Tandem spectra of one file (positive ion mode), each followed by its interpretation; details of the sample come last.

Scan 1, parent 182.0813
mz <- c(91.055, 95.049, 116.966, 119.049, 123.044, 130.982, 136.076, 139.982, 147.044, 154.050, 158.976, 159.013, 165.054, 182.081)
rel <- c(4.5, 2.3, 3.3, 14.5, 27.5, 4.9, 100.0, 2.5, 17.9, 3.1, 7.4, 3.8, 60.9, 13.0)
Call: C9H11NO3, seen as [M+H]+. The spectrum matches Tyrosine, NC(Cc1ccc(O)cc1)C(=O)O (MSI level 2). Retention time: 0.9 min.
Assigned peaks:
  91.055 C7H7+ (C2H5NO3 lost)
  95.049 C6H7O+ (C3H5NO2 lost)
  119.049 C8H7O+ (CH5NO2 lost)
  123.044 C7H7O2+ (C2H5NO lost)
  136.076 C8H10NO+ (CH2O2 lost)
  147.044 C9H7O2+ (H2O + NH3 lost)
  165.054 C9H9O3+ (NH3 lost)
  182.081 C9H12NO3+ precursor

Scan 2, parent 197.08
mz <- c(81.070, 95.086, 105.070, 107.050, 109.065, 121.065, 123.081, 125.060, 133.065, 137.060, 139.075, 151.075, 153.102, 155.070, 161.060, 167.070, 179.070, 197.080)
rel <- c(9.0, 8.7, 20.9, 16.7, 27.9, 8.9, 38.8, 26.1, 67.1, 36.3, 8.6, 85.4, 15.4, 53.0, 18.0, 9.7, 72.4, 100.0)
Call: Formula C10H12O4, ion [M+H]+. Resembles Xanthoxylin (COc1cc(O)c(C(C)=O)c(OC)c1) but not peak for peak; possibly an isomer. Retention time: 2.1 min.
Assigned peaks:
  81.070 C6H9+
  95.086 C7H11+
  105.070 C8H9+ (C2H4O4 lost)
  109.065 C7H9O+ (C3H4O3 lost)
  121.065 C8H9O+ (C2H4O3 lost)
  123.081 C8H11O+ (C2H2O3 lost)
  125.060 C7H9O2+ (C3H4O2 lost)
  133.065 C9H9O+ (CH2O2 + H2O lost)
  137.060 C8H9O2+ (C2H4O2 lost)
  151.075 C9H11O2+ (CH2O2 lost)
  155.070 C8H11O3+ (C2H2O lost)
  161.060 C10H9O2+ (2 H2O lost)
  167.070 C9H11O3+ (CH2O lost)
  179.070 C10H11O3+ (H2O lost)
  197.080 C10H13O4+ precursor

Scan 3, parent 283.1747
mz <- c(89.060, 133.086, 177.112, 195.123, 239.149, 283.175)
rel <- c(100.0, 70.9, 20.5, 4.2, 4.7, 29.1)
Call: Hexaethylene glycol, C12H26O7, [M+H]+, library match (level 2). SMILES OCCOCCOCCOCCOCCOCCO. Retention time: 2.4 min.
Assigned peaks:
  89.060 C4H9O2+ (*CCOCCO)
  177.112 C8H17O4+ (*CCOCCOCCOCCO)
  195.123 C8H19O5+ (*OCCOCCOCCOCCO)
  239.149 C10H23O6+ (C2H4O lost)
  283.175 C12H27O7+ precursor

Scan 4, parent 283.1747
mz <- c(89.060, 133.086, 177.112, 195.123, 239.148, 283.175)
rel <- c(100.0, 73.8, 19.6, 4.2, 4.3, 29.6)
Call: C12H26O7, seen as [M+H]+. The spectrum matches Hexaethylene glycol, OCCOCCOCCOCCOCCOCCO (MSI level 2). Retention time: 2.5 min.
Assigned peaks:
  89.060 C4H9O2+ (*CCOCCO)
  177.112 C8H17O4+ (*CCOCCOCCOCCO)
  195.123 C8H19O5+ (*OCCOCCOCCOCCO)
  239.148 C10H23O6+ (C2H4O lost)
  283.175 C12H27O7+ precursor

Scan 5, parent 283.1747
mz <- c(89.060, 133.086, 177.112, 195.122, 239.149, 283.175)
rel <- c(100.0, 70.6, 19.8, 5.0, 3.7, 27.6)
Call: Putatively Hexaethylene glycol (C12H26O7, [M+H]+): OCCOCCOCCOCCOCCOCCO. Retention time: 2.6 min.
Assigned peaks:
  89.060 C4H9O2+ (*CCOCCO)
  177.112 C8H17O4+ (*CCOCCOCCOCCO)
  195.122 C8H19O5+ (*OCCOCCOCCOCCO)
  239.149 C10H23O6+ (C2H4O lost)
  283.175 C12H27O7+ precursor

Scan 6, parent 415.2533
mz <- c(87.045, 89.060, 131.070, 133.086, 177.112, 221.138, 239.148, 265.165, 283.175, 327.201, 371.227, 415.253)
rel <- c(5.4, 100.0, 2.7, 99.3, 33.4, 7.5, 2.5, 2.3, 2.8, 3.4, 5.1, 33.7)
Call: [M+H]+ of Nonaethylene glycol (C18H38O10); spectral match. OCCOCCOCCOCCOCCOCCOCCOCCOCCO. Retention time: 3.1 min.
Assigned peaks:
  87.045 C4H7O2+
  89.060 C4H9O2+ (*CCOCCO)
  131.070 C6H11O3+
  177.112 C8H17O4+ (*CCOCCOCCOCCO)
  221.138 C10H21O5+ (*CCOCCOCCOCCOCCO)
  239.148 C10H23O6+ (*OCCOCCOCCOCCOCCO)
  265.165 C12H25O6+ (*CCOCCOCCOCCOCCOCCO)
  283.175 C12H27O7+ (*OCCOCCOCCOCCOCCOCCO)
  327.201 C14H31O8+ (*OCCOCCOCCOCCOCCOCCOCCO)
  371.227 C16H35O9+ (C2H4O lost)
  415.253 C18H39O10+ precursor

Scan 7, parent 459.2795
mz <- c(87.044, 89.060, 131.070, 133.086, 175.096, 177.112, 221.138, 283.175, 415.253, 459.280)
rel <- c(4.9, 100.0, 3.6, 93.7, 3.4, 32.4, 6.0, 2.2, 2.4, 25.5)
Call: Formula C20H42O11, ion [M+H]+. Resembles decaethylene glycol (OCCOCCOCCOCCOCCOCCOCCOCCOCCOCCO) but not peak for peak; possibly an isomer. Retention time: 3.2 min.
Assigned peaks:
  87.044 C4H7O2+
  89.060 C4H9O2+
  131.070 C6H11O3+
  175.096 C8H15O4+
  177.112 C8H17O4+
  221.138 C10H21O5+
  283.175 C12H27O7+
  415.253 C18H39O10+ (C2H4O lost)
  459.280 C20H43O11+ precursor

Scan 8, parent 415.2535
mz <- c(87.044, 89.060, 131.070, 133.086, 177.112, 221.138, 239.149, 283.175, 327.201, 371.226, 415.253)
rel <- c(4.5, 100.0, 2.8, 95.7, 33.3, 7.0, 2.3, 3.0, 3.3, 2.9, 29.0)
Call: Level 2: Nonaethylene glycol | C18H38O10 | [M+H]+ | OCCOCCOCCOCCOCCOCCOCCOCCOCCO. Retention time: 3.2 min.
Assigned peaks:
  87.044 C4H7O2+
  89.060 C4H9O2+ (*CCOCCO)
  131.070 C6H11O3+
  177.112 C8H17O4+ (*CCOCCOCCOCCO)
  221.138 C10H21O5+ (*CCOCCOCCOCCOCCO)
  239.149 C10H23O6+ (*OCCOCCOCCOCCOCCO)
  283.175 C12H27O7+ (*OCCOCCOCCOCCOCCOCCO)
  327.201 C14H31O8+ (*OCCOCCOCCOCCOCCOCCOCCO)
  371.226 C16H35O9+ (C2H4O lost)
  415.253 C18H39O10+ precursor

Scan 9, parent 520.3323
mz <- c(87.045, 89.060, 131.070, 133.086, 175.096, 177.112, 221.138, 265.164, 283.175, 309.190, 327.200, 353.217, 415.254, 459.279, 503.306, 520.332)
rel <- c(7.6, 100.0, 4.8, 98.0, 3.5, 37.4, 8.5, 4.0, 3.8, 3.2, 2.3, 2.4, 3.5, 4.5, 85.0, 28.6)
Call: [M+NH4]+ of C22H46O12. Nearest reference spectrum undecaethylene glycol, OCCOCCOCCOCCOCCOCCOCCOCCOCCOCCOCCO; the fit is partial, so an isomer is as likely. Retention time: 3.2 min.
Assigned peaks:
  87.045 C4H7O2+
  89.060 C4H9O2+
  131.070 C6H11O3+
  175.096 C8H15O4+
  177.112 C8H17O4+
  221.138 C10H21O5+
  503.306 C22H47O12+ (NH3 lost)
  520.332 C22H50NO12+ precursor

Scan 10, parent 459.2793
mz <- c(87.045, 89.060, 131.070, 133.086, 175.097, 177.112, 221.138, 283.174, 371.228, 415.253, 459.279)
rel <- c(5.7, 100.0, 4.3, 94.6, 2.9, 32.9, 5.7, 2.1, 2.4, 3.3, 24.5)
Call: [M+H]+ of C20H42O11. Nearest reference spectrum decaethylene glycol, OCCOCCOCCOCCOCCOCCOCCOCCOCCOCCO; the fit is partial, so an isomer is as likely. Retention time: 3.3 min.
Assigned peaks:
  87.045 C4H7O2+
  89.060 C4H9O2+
  131.070 C6H11O3+
  175.097 C8H15O4+
  177.112 C8H17O4+
  221.138 C10H21O5+
  283.174 C12H27O7+
  371.228 C16H35O9+ (C4H8O2 lost)
  415.253 C18H39O10+ (C2H4O lost)
  459.279 C20H43O11+ precursor

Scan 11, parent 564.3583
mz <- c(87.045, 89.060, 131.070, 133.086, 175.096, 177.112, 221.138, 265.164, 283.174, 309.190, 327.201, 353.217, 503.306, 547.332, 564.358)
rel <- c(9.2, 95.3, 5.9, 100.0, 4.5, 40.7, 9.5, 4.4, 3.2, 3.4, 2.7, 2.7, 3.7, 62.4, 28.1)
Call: [M+NH4]+ of dodecaethylene glycol (C24H50O13); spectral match. OCCOCCOCCOCCOCCOCCOCCOCCOCCOCCOCCOCCO. Retention time: 3.3 min.
Assigned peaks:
  87.045 C4H7O2+
  89.060 C4H9O2+ (*CCOCCO)
  131.070 C6H11O3+
  175.096 C8H15O4+
  177.112 C8H17O4+ (*CCOCCOCCOCCO)
  221.138 C10H21O5+ (*CCOCCOCCOCCOCCO)
  265.164 C12H25O6+ (*CCOCCOCCOCCOCCOCCO)
  309.190 C14H29O7+ (*CCOCCOCCOCCOCCOCCOCCO)
  503.306 C22H47O12+ (*OCCOCCOCCOCCOCCOCCOCCOCCOCCOCCOCCO)
  547.332 C24H51O13+ (NH3 lost)
  564.358 C24H54NO13+ precursor

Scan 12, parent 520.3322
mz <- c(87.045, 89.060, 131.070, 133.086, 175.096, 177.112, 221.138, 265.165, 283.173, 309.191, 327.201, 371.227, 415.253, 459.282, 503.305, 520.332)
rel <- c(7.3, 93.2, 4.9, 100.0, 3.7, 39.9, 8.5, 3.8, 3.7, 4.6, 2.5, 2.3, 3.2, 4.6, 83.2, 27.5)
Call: Level 3: C22H46O12 | [M+NH4]+ | undecaethylene glycol or isomer | OCCOCCOCCOCCOCCOCCOCCOCCOCCOCCOCCO. Retention time: 3.3 min.
Assigned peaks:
  87.045 C4H7O2+
  89.060 C4H9O2+
  131.070 C6H11O3+
  175.096 C8H15O4+
  177.112 C8H17O4+
  221.138 C10H21O5+
  503.305 C22H47O12+ (NH3 lost)
  520.332 C22H50NO12+ precursor

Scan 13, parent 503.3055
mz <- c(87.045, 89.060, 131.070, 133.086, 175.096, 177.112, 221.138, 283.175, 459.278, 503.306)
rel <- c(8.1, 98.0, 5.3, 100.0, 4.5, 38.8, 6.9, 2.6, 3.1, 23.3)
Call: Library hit: undecaethylene glycol; C22H46O12; [M+H]+; C(COCCOCCOCCOCCOCCOCCO)OCCOCCOCCOCCO. Co-elutes with scan 12, which gives this ion as a fragment: possibly formed in the source. Retention time: 3.3 min.
Assigned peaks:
  87.045 C4H7O2+
  89.060 C4H9O2+ (*CCOCCO)
  131.070 C6H11O3+
  175.096 C8H15O4+
  177.112 C8H17O4+ (*CCOCCOCCOCCO)
  221.138 C10H21O5+ (*CCOCCOCCOCCOCCO)
  283.175 C12H27O7+ (*OCCOCCOCCOCCOCCOCCO)
  503.306 C22H47O12+ precursor

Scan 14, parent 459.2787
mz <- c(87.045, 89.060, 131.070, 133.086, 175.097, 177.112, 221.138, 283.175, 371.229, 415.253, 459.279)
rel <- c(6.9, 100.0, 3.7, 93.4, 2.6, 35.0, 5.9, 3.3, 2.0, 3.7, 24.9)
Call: Level 3: C20H42O11 | [M+H]+ | decaethylene glycol or isomer | OCCOCCOCCOCCOCCOCCOCCOCCOCCOCCO. Retention time: 3.4 min.
Assigned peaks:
  87.045 C4H7O2+
  89.060 C4H9O2+
  131.070 C6H11O3+
  175.097 C8H15O4+
  177.112 C8H17O4+
  221.138 C10H21O5+
  283.175 C12H27O7+
  371.229 C16H35O9+ (C4H8O2 lost)
  415.253 C18H39O10+ (C2H4O lost)
  459.279 C20H43O11+ precursor

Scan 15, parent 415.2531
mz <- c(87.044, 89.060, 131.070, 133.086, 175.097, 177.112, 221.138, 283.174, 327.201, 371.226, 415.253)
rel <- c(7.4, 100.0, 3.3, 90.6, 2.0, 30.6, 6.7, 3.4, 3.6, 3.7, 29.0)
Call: Putatively Nonaethylene glycol (C18H38O10, [M+H]+): OCCOCCOCCOCCOCCOCCOCCOCCOCCO. Retention time: 3.4 min.
Assigned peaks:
  87.044 C4H7O2+
  89.060 C4H9O2+ (*CCOCCO)
  131.070 C6H11O3+
  175.097 C8H15O4+
  177.112 C8H17O4+ (*CCOCCOCCOCCO)
  221.138 C10H21O5+ (*CCOCCOCCOCCOCCO)
  283.174 C12H27O7+ (*OCCOCCOCCOCCOCCOCCO)
  327.201 C14H31O8+ (*OCCOCCOCCOCCOCCOCCOCCO)
  371.226 C16H35O9+ (C2H4O lost)
  415.253 C18H39O10+ precursor

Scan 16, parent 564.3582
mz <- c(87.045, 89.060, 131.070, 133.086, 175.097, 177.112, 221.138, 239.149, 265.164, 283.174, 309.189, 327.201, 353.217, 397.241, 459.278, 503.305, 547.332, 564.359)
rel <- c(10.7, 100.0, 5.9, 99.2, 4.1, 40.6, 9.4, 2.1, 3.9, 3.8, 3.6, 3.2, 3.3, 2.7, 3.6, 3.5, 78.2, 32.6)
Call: [M+NH4]+ of dodecaethylene glycol (C24H50O13); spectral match. OCCOCCOCCOCCOCCOCCOCCOCCOCCOCCOCCOCCO. Retention time: 3.4 min.
Assigned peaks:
  87.045 C4H7O2+
  89.060 C4H9O2+ (*CCOCCO)
  131.070 C6H11O3+
  175.097 C8H15O4+
  177.112 C8H17O4+ (*CCOCCOCCOCCO)
  221.138 C10H21O5+ (*CCOCCOCCOCCOCCO)
  265.164 C12H25O6+ (*CCOCCOCCOCCOCCOCCO)
  503.305 C22H47O12+ (*OCCOCCOCCOCCOCCOCCOCCOCCOCCOCCOCCO)
  547.332 C24H51O13+ (NH3 lost)
  564.359 C24H54NO13+ precursor

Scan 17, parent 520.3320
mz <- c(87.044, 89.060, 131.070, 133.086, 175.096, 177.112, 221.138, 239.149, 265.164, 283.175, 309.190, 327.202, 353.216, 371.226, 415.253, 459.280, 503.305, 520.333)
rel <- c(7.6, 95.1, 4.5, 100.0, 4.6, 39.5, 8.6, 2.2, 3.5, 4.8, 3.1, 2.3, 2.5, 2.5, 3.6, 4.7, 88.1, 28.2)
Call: Formula C22H46O12, ion [M+NH4]+. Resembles undecaethylene glycol (OCCOCCOCCOCCOCCOCCOCCOCCOCCOCCOCCO) but not peak for peak; possibly an isomer. Retention time: 3.4 min.
Assigned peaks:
  87.044 C4H7O2+
  89.060 C4H9O2+
  131.070 C6H11O3+
  175.096 C8H15O4+
  177.112 C8H17O4+
  221.138 C10H21O5+
  503.305 C22H47O12+ (NH3 lost)
  520.333 C22H50NO12+ precursor

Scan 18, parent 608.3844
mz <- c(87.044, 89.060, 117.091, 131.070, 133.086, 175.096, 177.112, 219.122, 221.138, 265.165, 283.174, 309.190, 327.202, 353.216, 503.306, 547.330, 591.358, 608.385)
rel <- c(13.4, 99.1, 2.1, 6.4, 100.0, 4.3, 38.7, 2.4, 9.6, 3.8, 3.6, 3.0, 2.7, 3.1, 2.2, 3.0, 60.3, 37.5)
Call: [M+NH4]+ of C26H54O14. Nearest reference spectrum HO-PEG13-OH, OCCOCCOCCOCCOCCOCCOCCOCCOCCOCCOCCOCCOCCO; the fit is partial, so an isomer is as likely. Retention time: 3.4 min.
Assigned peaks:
  87.044 C4H7O2+
  89.060 C4H9O2+
  117.091 C6H13O2+
  177.112 C8H17O4+
  219.122 C10H19O5+
  221.138 C10H21O5+
  265.165 C12H25O6+
  309.190 C14H29O7+
  608.385 C26H58NO14+ precursor

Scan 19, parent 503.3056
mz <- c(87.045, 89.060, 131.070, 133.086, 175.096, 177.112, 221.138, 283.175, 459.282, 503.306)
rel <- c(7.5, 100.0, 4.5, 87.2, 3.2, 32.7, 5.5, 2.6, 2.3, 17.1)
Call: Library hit: undecaethylene glycol; C22H46O12; [M+H]+; OCCOCCOCCOCCOCCOCCOCCOCCOCCOCCOCCO. Co-elutes with scan 17, which gives this ion as a fragment: possibly formed in the source. Retention time: 3.4 min.
Assigned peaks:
  87.045 C4H7O2+
  89.060 C4H9O2+ (*CCOCCO)
  131.070 C6H11O3+
  175.096 C8H15O4+
  177.112 C8H17O4+ (*CCOCCOCCOCCO)
  221.138 C10H21O5+ (*CCOCCOCCOCCOCCO)
  283.175 C12H27O7+ (*OCCOCCOCCOCCOCCOCCO)
  503.306 C22H47O12+ precursor

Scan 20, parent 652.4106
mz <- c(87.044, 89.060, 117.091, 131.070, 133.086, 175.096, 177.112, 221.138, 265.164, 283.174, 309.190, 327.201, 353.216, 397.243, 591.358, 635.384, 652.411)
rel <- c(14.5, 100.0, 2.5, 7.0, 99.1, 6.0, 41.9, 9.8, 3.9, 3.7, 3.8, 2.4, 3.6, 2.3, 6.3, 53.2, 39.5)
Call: C28H58O15, [M+NH4]+: HO-PEG14-OH or an isomer (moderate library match). OCCOCCOCCOCCOCCOCCOCCOCCOCCOCCOCCOCCOCCOCCO. Retention time: 3.4 min.
Assigned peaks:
  87.044 C4H7O2+
  89.060 C4H9O2+
  117.091 C6H13O2+
  131.070 C6H11O3+
  175.096 C8H15O4+
  177.112 C8H17O4+
  221.138 C10H21O5+
  353.216 C16H33O8+
  652.411 C28H62NO15+ precursor

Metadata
Sample origin: Homo sapiens
Acquired on: Q Exactive
Sample metadata: method: Q Exactive; material: feces
Dataset: AMG SeedGrant
Keywords: fecal, American gut, uk gut
